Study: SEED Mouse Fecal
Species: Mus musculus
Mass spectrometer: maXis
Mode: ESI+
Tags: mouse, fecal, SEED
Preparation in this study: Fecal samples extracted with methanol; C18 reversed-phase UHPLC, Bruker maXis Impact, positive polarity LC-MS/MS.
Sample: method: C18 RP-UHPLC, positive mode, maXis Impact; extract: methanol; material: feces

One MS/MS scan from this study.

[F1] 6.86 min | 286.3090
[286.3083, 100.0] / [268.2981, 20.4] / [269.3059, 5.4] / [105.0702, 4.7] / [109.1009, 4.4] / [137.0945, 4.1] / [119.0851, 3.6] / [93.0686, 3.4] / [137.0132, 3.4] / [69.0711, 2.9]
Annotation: Ion C18H40NO+, likely [M+H]+ of C18H39NO; structure open.
Peak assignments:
- 286.3083 C18H40NO+ (precursor)
- 268.2981 C18H38N+
- 109.1009 C8H13+
